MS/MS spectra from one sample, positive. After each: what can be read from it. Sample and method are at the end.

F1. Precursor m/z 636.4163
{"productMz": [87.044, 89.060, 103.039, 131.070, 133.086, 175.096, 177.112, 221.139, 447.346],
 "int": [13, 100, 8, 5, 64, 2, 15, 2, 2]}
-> C28H62NO14+; most likely C28H58O14 as [M+NH4]+. No structure assigned. Class: Organooxygen compounds. RT 183 s.
Possible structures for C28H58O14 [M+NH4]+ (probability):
- CCOCCOCCOCCOCCOCCOCCOCCOCCOCCOCCOCCOCCOCCO, p=0.19
- OCCOCCOCCOCCOCCOCCOCCCCOCCOCCOCCOCCOCCOCCO (in silico), p=0.13
- not listed, p=0.68
Fragment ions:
- m/z 87.044 C4H7O2+
- m/z 89.060 C4H9O2+
- m/z 103.039 C4H7O3+
- m/z 131.070 C6H11O3+
- m/z 177.112 C8H17O4+

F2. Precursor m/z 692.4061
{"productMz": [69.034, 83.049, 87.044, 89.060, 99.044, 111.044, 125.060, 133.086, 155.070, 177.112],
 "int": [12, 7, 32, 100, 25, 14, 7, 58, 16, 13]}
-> C30H62NO16+; most likely C30H58O16 as [M+NH4]+. No structure assigned. RT 186 s.
Fragment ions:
- m/z 69.034 C4H5O+
- m/z 83.049 C5H7O+
- m/z 87.044 C4H7O2+
- m/z 89.060 C4H9O2+
- m/z 99.044 C5H7O2+
- m/z 111.044 C6H7O2+
- m/z 125.060 C7H9O2+
- m/z 155.070 C8H11O3+
- m/z 177.112 C8H17O4+

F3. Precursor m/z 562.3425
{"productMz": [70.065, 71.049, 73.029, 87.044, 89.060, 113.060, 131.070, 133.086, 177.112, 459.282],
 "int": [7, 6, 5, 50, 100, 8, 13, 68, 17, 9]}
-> C24H52NO13+; most likely C24H48O13 as [M+NH4]+. No structure assigned. RT 189 s.
Possible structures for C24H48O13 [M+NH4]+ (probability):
- COC(=O)CCOCCOCCOCCOCCOCCOCCOCCOCCOCCOCCO, p=0.40
- O=C(O)CCCOCCOCCOCCOCCOCCOCCOCCOCCOCCOCCO (in silico), p=0.04
- not listed, p=0.56
Fragment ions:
- m/z 71.049 C4H7O+
- m/z 73.029 C3H5O2+
- m/z 87.044 C4H7O2+
- m/z 89.060 C4H9O2+
- m/z 113.060 C6H9O2+
- m/z 131.070 C6H11O3+
- m/z 177.112 C8H17O4+
- m/z 459.282 C20H43O11+

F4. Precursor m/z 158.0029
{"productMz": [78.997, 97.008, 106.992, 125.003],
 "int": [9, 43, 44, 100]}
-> Not annotated. RT 190 s.

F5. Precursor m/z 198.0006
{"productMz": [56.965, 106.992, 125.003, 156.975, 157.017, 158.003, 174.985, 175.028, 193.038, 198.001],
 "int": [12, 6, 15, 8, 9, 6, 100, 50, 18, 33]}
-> Unassigned. RT 192 s.

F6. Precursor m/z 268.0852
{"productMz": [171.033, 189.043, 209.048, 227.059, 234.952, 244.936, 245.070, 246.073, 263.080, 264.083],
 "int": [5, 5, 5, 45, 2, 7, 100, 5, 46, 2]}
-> No annotation. RT 193 s.

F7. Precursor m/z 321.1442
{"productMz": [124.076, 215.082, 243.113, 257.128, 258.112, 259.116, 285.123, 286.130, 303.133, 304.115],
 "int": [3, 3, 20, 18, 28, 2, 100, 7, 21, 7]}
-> C16H21N2O5+; most likely C16H20N2O5 as [M+H]+. No structure assigned. RT 193 s.
Fragment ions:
- m/z 243.113 C14H15N2O2+ (loss of C2H6O3)
- m/z 257.128 C15H17N2O2+ (loss of CH2O2 + H2O)
- m/z 258.112 C15H16NO3+ (loss of CH5NO2)
- m/z 285.123 C16H17N2O3+ (loss of 2 H2O)
- m/z 303.133 C16H19N2O4+ (loss of H2O)

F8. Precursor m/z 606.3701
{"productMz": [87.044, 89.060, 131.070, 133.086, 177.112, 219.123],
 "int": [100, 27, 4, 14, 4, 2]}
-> C26H56NO14+; most likely C26H52O14 as [M+NH4]+. No structure assigned. Class: Carboxylic acids and derivatives. RT 201 s.
Possible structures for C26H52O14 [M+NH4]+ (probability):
- CC(=O)OCCOCCOCCOCCOCCOCCOCCOCCOCCOCCOCCOCCO (in silico), p=0.23
- not listed, p=0.77
Fragment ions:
- m/z 87.044 C4H7O2+
- m/z 89.060 C4H9O2+
- m/z 131.070 C6H11O3+

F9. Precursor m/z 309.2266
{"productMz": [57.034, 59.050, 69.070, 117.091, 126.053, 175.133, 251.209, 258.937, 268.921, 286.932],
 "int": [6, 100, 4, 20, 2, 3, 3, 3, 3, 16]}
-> C15H33O6+; most likely C15H32O6 as [M+H]+. No structure assigned. Class: Organooxygen compounds. RT 202 s.
Possible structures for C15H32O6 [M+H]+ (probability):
- PPG (5), CC(O)COC(C)COC(C)COC(C)COC(C)CO, p=0.28
- CC(O)COCC(C)OC(C)COCC(C)OC(C)CO, p=0.08
- CC(O)COC(C)COCC(C)OCC(C)OCC(C)O, p=0.04
- OCCCOCCCOCCCOCCCOCCCO, p=0.03
- not listed, p=0.57
Fragment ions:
- m/z 57.034 C3H5O+
- m/z 59.050 C3H7O+
- m/z 117.091 C6H13O2+

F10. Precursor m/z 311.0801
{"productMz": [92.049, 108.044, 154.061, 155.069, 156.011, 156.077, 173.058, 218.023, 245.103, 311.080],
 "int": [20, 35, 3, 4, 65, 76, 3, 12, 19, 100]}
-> Neutral formula C12H14N4O4S ([M+H]+); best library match Sulfadimethoxine, SMILES COc1cc(NS(=O)(=O)c2ccc(N)cc2)nc(OC)n1. The spectrum does not separate it from Sulfadoxine (COc1ncnc(NS(=O)(=O)c2ccc(N)cc2)c1OC). RT 215 s.
Fragment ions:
- m/z 92.049 C6H6N+
- m/z 108.044 C6H6NO+
- m/z 154.061 C6H8N3O2+
- m/z 156.011 C6H6NO2S+
- m/z 156.077 C6H10N3O2+
- m/z 218.023 C6H8N3O4S+ (loss of C6H7N)
- m/z 245.103 C12H13N4O2+ (loss of H2O2S)
- m/z 311.080 precursor

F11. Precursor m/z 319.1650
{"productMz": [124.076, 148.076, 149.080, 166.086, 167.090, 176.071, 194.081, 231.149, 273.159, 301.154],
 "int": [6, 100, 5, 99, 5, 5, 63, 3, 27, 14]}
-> The ion is C17H23N2O4+. RT 216 s.
Fragment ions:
- m/z 124.076 C7H10NO+
- m/z 148.076 C9H10NO+
- m/z 166.086 C9H12NO2+
- m/z 176.071 C10H10NO2+
- m/z 194.081 C10H12NO3+
- m/z 273.159 C16H21N2O2+ (loss of CH2O2)
- m/z 301.154 C17H21N2O3+ (loss of H2O)

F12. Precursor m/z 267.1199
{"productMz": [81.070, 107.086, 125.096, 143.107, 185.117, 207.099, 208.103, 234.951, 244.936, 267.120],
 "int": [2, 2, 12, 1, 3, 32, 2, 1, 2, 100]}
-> C12H20NaO5+; most likely C12H20O5 as [M+Na]+. No structure assigned. RT 218 s.
Possible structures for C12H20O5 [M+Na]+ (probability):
- [(3R,5R,6S)-5-acetyloxy-2,4,6-trimethyloxan-3-yl] acetate, CC(=O)OC1C(C)OC(C)C(OC(C)=O)C1C, p=0.10
- [(4S,5R)-2-acetyloxy-4,5,6-trimethyloxan-3-yl] acetate, CC(=O)OC1OC(C)C(C)C(C)C1OC(C)=O, p=0.08
- CC(=O)OC1C(C)OC(C)C(C)C1OC(C)=O, p=0.06
- (4-acetyloxy-3,6-dimethyloxan-2-yl)methyl acetate, CC(=O)OCC1OC(C)CC(OC(C)=O)C1C, p=0.05
- CC(=O)OC1OC(C)C(OC(C)=O)C(C)C1C, p=0.05
- not listed, p=0.66
Fragment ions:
- m/z 81.070 C6H9+
- m/z 107.086 C8H11+
- m/z 125.096 C8H13O+
- m/z 185.117 C10H17O3+ (loss of C2H3NaO2)
- m/z 207.099 C10H16NaO3+ (loss of C2H4O2)
- m/z 267.120 precursor

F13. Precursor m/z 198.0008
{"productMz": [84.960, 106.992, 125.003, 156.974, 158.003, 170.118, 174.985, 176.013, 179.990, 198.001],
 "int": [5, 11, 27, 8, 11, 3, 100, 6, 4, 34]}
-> Unassigned. RT 223 s.

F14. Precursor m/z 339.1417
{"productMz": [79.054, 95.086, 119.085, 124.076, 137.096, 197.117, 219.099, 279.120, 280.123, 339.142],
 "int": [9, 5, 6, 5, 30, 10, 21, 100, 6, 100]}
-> C15H24NaO7+; most likely C15H24O7 as [M+Na]+. No structure assigned. RT 228 s.
Possible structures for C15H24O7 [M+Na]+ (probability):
- CC(=O)OCC(OC(C)=O)C1(C)CCC(C(C)OC(C)=O)O1, p=0.09
- CC(=O)OC(C)C1OC(OC(C)=O)C(OC(C)=O)C(C)C1C, p=0.08
- CC(=O)OCC1CC(C)C(OC(C)=O)C(OC(C)=O)C(C)O1, p=0.07
- CCC1OC(COC(C)=O)C(OC(C)=O)C(C)C1OC(C)=O, p=0.04
- not listed, p=0.72
Fragment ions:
- m/z 79.054 C6H7+
- m/z 95.086 C7H11+
- m/z 119.085 C9H11+
- m/z 137.096 C9H13O+
- m/z 197.117 C11H17O3+
- m/z 219.099 C11H16NaO3+
- m/z 279.120 C13H20NaO5+ (loss of C2H4O2)
- m/z 339.142 precursor

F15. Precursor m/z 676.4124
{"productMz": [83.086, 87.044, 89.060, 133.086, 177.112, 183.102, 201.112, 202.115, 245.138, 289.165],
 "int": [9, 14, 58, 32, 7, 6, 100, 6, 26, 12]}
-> C30H62NO15+; most likely C30H58O15 as [M+NH4]+. No structure assigned. RT 236 s.
Possible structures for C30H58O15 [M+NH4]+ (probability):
- O=C(O)CCCCCCC(=O)OCCOCCOCCOCCOCCOCCOCCOCCOCCOCCOCCO (in silico), p=0.07
- O=C(CCCCCCC(=O)OCCOCCOCCOCCOCCOCCO)OCCOCCOCCOCCOCCO (in silico), p=0.04
- not listed, p=0.89
Fragment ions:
- m/z 83.086 C6H11+
- m/z 87.044 C4H7O2+
- m/z 89.060 C4H9O2+
- m/z 177.112 C8H17O4+
- m/z 183.102 C10H15O3+
- m/z 201.112 C10H17O4+
- m/z 245.138 C12H21O5+
- m/z 289.165 C14H25O6+

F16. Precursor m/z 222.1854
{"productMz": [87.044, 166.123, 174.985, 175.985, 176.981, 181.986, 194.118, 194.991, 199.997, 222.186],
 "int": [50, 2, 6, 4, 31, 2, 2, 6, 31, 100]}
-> Not annotated. RT 241 s.

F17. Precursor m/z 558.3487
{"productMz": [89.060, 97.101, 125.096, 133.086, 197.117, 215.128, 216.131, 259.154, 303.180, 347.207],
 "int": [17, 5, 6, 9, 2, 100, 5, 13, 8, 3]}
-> C25H52NO12+; most likely C25H48O12 as [M+NH4]+. No structure assigned. RT 242 s.
Possible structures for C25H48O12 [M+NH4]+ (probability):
- O=C(O)CCCCCCCC(=O)OCCOCCOCCOCCOCCOCCOCCOCCO (in silico), p=0.13
- O=C(CCCCCCCC(=O)OCCOCCOCCOCCO)OCCOCCOCCOCCO (in silico), p=0.09
- not listed, p=0.78
Fragment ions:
- m/z 89.060 C4H9O2+
- m/z 97.101 C7H13+
- m/z 125.096 C8H13O+
- m/z 215.128 C11H19O4+
- m/z 259.154 C13H23O5+
- m/z 303.180 C15H27O6+

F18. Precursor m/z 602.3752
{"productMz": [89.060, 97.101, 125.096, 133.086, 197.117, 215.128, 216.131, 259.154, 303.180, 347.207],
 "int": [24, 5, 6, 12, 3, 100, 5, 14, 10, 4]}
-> C27H56NO13+; most likely C27H52O13 as [M+NH4]+. No structure assigned. RT 245 s.
Possible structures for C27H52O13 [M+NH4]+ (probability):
- O=C(O)CCCCCCCC(=O)OCCOCCOCCOCCOCCOCCOCCOCCOCCO (in silico), p=0.15
- O=C(CCCCCCCC(=O)OCCOCCOCCOCCOCCO)OCCOCCOCCOCCO (in silico), p=0.07
- not listed, p=0.78
Fragment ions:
- m/z 89.060 C4H9O2+
- m/z 97.101 C7H13+
- m/z 125.096 C8H13O+
- m/z 215.128 C11H19O4+
- m/z 259.154 C13H23O5+
- m/z 303.180 C15H27O6+

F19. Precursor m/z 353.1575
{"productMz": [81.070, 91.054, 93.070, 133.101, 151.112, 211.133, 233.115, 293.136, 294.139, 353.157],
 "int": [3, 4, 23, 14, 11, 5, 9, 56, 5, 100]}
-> C16H26NaO7+; most likely C16H26O7 as [M+Na]+. No structure assigned. RT 247 s.
Fragment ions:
- m/z 81.070 C6H9+
- m/z 91.054 C7H7+
- m/z 93.070 C7H9+
- m/z 151.112 C10H15O+
- m/z 211.133 C12H19O3+
- m/z 233.115 C12H18NaO3+
- m/z 293.136 C14H22NaO5+ (loss of C2H4O2)
- m/z 353.157 precursor

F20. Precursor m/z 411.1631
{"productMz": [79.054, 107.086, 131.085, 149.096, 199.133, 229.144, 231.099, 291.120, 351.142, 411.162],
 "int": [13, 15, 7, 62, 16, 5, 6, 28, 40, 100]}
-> C18H28NaO9+; most likely C18H28O9 as [M+Na]+. No structure assigned. RT 248 s.
Possible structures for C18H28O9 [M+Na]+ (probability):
- CC(=O)OCC(OC(C)=O)C1(C)CCC(C(C)(COC(C)=O)OC(C)=O)O1, p=0.08
- CC(=O)OCC(C)C(OC(C)=O)C1OC(OC(C)=O)CC(OC(C)=O)C1C, p=0.03
- not listed, p=0.89
Fragment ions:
- m/z 79.054 C6H7+
- m/z 107.086 C8H11+
- m/z 131.085 C10H11+
- m/z 149.096 C10H13O+
- m/z 199.133 C11H19O3+
- m/z 229.144 C12H21O4+
- m/z 231.099 C12H16NaO3+
- m/z 291.120 C14H20NaO5+
- m/z 351.142 C16H24NaO7+ (loss of C2H4O2)
- m/z 411.162 precursor

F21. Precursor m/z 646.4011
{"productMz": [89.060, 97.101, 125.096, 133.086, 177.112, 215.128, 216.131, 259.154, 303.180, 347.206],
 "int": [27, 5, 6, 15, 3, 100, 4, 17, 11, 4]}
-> C29H60NO14+; most likely C29H56O14 as [M+NH4]+. No structure assigned. RT 248 s.
Possible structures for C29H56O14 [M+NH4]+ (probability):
- O=C(O)CCCCCCCC(=O)OCCOCCOCCOCCOCCOCCOCCOCCOCCOCCO (in silico), p=0.16
- not listed, p=0.84
Fragment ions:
- m/z 89.060 C4H9O2+
- m/z 97.101 C7H13+
- m/z 125.096 C8H13O+
- m/z 215.128 C11H19O4+
- m/z 259.154 C13H23O5+
- m/z 303.180 C15H27O6+
- m/z 347.206 C17H31O7+

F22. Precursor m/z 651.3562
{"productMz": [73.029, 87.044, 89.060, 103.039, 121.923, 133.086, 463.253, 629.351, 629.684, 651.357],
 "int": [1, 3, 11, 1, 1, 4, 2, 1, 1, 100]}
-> C29H56NaO14+; most likely C29H56O14 as [M+Na]+. No structure assigned. This ion alone may not settle the call. RT 248 s.
Fragment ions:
- m/z 73.029 C3H5O2+
- m/z 87.044 C4H7O2+
- m/z 89.060 C4H9O2+
- m/z 103.039 C4H7O3+
- m/z 651.357 precursor

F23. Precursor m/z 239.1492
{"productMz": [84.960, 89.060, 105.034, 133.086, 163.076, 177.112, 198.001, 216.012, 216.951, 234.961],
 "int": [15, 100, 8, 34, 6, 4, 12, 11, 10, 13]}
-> The ion is C10H23O6+. Class: Organooxygen compounds. Possibly formed in the source. RT 249 s.
Fragment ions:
- m/z 89.060 C4H9O2+
- m/z 105.034 C7H5O+

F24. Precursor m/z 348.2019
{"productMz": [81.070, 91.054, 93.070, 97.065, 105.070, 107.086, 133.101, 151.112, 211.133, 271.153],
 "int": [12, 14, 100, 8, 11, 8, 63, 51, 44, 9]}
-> C16H30NO7+; most likely C16H26O7 as [M+NH4]+. No structure assigned. RT 249 s.
Fragment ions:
- m/z 81.070 C6H9+
- m/z 91.054 C7H7+
- m/z 93.070 C7H9+
- m/z 97.065 C6H9O+
- m/z 105.070 C8H9+
- m/z 107.086 C8H11+
- m/z 151.112 C10H15O+
- m/z 211.133 C12H19O3+
- m/z 271.153 C14H23O5+ (loss of C2H7NO2)

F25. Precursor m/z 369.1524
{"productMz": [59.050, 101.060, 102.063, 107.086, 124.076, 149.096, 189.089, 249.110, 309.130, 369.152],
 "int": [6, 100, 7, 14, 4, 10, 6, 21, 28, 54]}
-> C16H26NaO8+; most likely C16H26O8 as [M+Na]+. No structure assigned. RT 250 s.
Fragment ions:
- m/z 59.050 C3H7O+
- m/z 101.060 C5H9O2+
- m/z 107.086 C8H11+
- m/z 149.096 C10H13O+
- m/z 189.089 C10H14NaO2+
- m/z 249.110 C12H18NaO4+
- m/z 309.130 C14H22NaO6+ (loss of C2H4O2)
- m/z 369.152 precursor

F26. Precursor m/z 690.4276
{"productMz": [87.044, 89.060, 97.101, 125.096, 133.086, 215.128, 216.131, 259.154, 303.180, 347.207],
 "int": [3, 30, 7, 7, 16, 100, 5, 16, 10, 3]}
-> C31H64NO15+; most likely C31H60O15 as [M+NH4]+. No structure assigned. RT 250 s.
Possible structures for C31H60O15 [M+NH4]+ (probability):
- O=C(O)CCCCCCCC(=O)OCCOCCOCCOCCOCCOCCOCCOCCOCCOCCOCCO (in silico), p=0.20
- not listed, p=0.80
Fragment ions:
- m/z 89.060 C4H9O2+
- m/z 97.101 C7H13+
- m/z 125.096 C8H13O+
- m/z 215.128 C11H19O4+
- m/z 259.154 C13H23O5+
- m/z 303.180 C15H27O6+

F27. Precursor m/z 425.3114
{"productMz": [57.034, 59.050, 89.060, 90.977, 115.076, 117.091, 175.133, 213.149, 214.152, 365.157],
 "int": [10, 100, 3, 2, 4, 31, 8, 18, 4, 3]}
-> Putatively PPG (7) (C21H44O8, [M+H]+): CC(O)COC(C)COC(C)COC(C)COC(C)COC(C)COC(C)CO. RT 252 s.
Fragment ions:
- m/z 57.034 C3H5O+
- m/z 59.050 C3H7O+
- m/z 89.060 C4H9O2+
- m/z 115.076 C6H11O2+
- m/z 117.091 C6H13O2+
- m/z 175.133 C9H19O3+

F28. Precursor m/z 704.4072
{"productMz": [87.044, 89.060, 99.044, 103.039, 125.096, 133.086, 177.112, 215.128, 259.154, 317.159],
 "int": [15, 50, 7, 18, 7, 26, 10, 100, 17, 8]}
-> C31H62NO16+; most likely C31H58O16 as [M+NH4]+. No structure assigned. Class: Carboxylic acids and derivatives. RT 253 s.
Possible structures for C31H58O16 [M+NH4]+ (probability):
- O=C(O)CCCCCCCC(=O)OCCOCCOCCOCCOCCOCCOCCOCCOCCOCCOCC(=O)O (in silico), p=0.22
- not listed, p=0.78
Fragment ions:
- m/z 87.044 C4H7O2+
- m/z 89.060 C4H9O2+
- m/z 99.044 C5H7O2+
- m/z 103.039 C4H7O3+
- m/z 125.096 C8H13O+
- m/z 177.112 C8H17O4+
- m/z 215.128 C11H19O4+
- m/z 259.154 C13H23O5+
- m/z 317.159 C15H25O7+

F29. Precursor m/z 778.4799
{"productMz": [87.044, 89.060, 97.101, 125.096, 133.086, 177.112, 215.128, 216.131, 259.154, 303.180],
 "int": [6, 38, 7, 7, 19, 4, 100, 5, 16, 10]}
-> C35H72NO17+; most likely C35H68O17 as [M+NH4]+. No structure assigned. RT 254 s.
Possible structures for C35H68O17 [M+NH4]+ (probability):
- O=C(O)CCCCCCCC(=O)OCCOCCOCCOCCOCCOCCOCCOCCOCCOCCOCCOCCOCCO (in silico), p=0.22
- not listed, p=0.78
Fragment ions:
- m/z 87.044 C4H7O2+
- m/z 89.060 C4H9O2+
- m/z 97.101 C7H13+
- m/z 125.096 C8H13O+
- m/z 215.128 C11H19O4+
- m/z 259.154 C13H23O5+
- m/z 303.180 C15H27O6+

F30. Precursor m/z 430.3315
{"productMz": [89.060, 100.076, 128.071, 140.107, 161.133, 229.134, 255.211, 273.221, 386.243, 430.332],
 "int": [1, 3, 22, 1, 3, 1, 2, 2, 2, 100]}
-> The ion is C27H44NO3+. RT 254 s.
Fragment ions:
- m/z 100.076 C5H10NO+
- m/z 128.071 C6H10NO2+
- m/z 140.107 C8H14NO+
- m/z 161.133 C12H17+
- m/z 255.211 C19H27+
- m/z 273.221 C19H29O+
- m/z 430.332 precursor

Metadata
Organism or sample type: Homo sapiens
Mass spectrometer: Q Exactive
Study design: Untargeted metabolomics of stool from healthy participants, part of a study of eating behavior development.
Material: stool
Extract: ethanol-water (9:1)
Method: C18 RP-UHPLC, Q Exactive, positive mode
Clinical group: healthy
Project: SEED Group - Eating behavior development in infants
